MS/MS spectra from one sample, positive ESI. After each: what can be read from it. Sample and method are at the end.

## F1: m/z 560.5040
60.0447/100% (C2H6NO+),67.0547/43% (C5H7+),69.0681/16%,81.0713/18%,95.0836/16%,96.0817/19%,109.1010/18% (C8H13+),110.1043/16%,113.0955/15% (C7H13O+),117.0686/17% (C9H9+),122.1027/13%,131.0845/32% (C10H11+),133.0992/17%,145.1011/18% (C11H13+),147.1174/25%,159.1163/22% (C12H15+),160.1206/12%,161.1307/23%,175.1470/14% (C13H19+),188.1488/15%,201.1640/12% (C15H21+),257.2263/61% (C19H29+),259.2306/16%,260.2389/25%,271.2421/12% (C20H31+),274.2504/38%,275.2365/80% (C19H31O+),276.2389/22%,278.2481/26% (C18H32NO+),286.2737/63% (C17H36NO2+),287.2761/18%,292.2620/13% (C19H34NO+),364.3145/20%,378.3333/13% (C24H44NO2+),542.4908/34% (C36H64NO2+ (H2O lost)),560.5031/59% (C36H66NO3+ (precursor))
Assignment: Tentative composition C36H66NO3+. (p = 0.87). Observed at 576 s.

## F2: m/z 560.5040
60.0445/67% (C2H6NO+),67.0529/22%,83.0859/14% (C6H11+),93.0703/15% (C7H9+),95.0854/52% (C7H11+),105.0683/21%,119.0845/13% (C9H11+),121.1007/28% (C9H13+),122.0960/15% (C8H12N+),123.1155/16% (C9H15+),131.0858/21% (C10H11+),134.1032/12%,139.1091/22%,145.1013/29% (C11H13+),147.1167/26% (C11H15+),149.1301/14%,161.1328/20% (C12H17+),177.1597/13%,229.1931/19% (C17H25+),231.2107/14% (C17H27+),243.2096/16% (C18H27+),245.2236/20%,257.2267/100% (C19H29+),258.2289/59%,259.2329/12%,260.2370/41% (C18H30N+),274.2548/39%,275.2356/84% (C19H31O+),276.2417/14%,286.2742/39% (C17H36NO2+),287.2746/24%,289.2510/15% (C20H33O+),292.2613/22% (C19H34NO+),542.4919/38% (C36H64NO2+ (H2O lost)),543.4943/18%,560.5031/68% (C36H66NO3+ (precursor))
Assignment: Tentative composition C36H66NO3+. (p = 0.65). Observed at 578 s.

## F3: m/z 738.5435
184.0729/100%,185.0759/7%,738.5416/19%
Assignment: Level 3: PC O-34:5 | C42H76NO7P | [M+H]+. Only the total of carbons and double bonds is known. Observed at 584 s.

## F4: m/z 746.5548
71.0737/2%,79.0541/2%,81.0691/2%,86.0962/19% (C5H12N+),95.0099/3% (C3H4NaO2+),96.0173/2%,97.1025/2%,104.1059/2%,146.9816/25%,155.0135/2%,184.0741/10%,264.2652/2%,318.2761/2%,526.4913/4% (C34H65NNaO+),564.4750/24% (C36H63NNaO2+),565.4758/9%,566.4897/71% (C36H65NNaO2+),567.4951/12%,568.5283/3%,607.4692/2%,689.4532/2%,690.4830/12%,691.4894/2%,746.5543/100% (C42H77NNaO8+ (precursor))
Assignment: [M+Na]+ of HexCer 36:3;O2, C42H77NO8. (p = 0.91). Observed at 586 s.

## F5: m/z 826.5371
86.0974/4%,87.0986/1%,94.0726/2%,125.0955/3% (C8H13O+),146.9802/3%,175.0914/1%,184.0730/19%,185.0776/2%,439.2187/3%,513.2357/1% (C27H39NaO6P+),536.3506/1%,580.3878/1%,591.3651/1%,621.4836/2%,643.4688/20%,644.3080/1%,644.4751/5%,646.4834/1%,701.4536/1% (C41H66O7P+),767.4608/18% (C43H69NaO8P+ (C3H9N lost)),768.4639/13% (C43H70NaO8P+•),768.5558/1%,769.4681/2%,769.5630/1%,813.0200/1%,826.5355/100% (C46H78NNaO8P+ (precursor))
Assignment: Composition C46H78NNaO8P+; not identified further. Class: Glycerophospholipids. (p = 0.90). Observed at 587 s.

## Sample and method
Species: Tunicata
MS platform: 6545 Q-TOF LC/MS
Preparation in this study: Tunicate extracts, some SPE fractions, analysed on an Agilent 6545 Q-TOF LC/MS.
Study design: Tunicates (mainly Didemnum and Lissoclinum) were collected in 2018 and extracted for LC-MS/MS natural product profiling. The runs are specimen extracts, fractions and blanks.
Material: tunicate
Method: Agilent 6545 Q-TOF LC/MS
Dataset: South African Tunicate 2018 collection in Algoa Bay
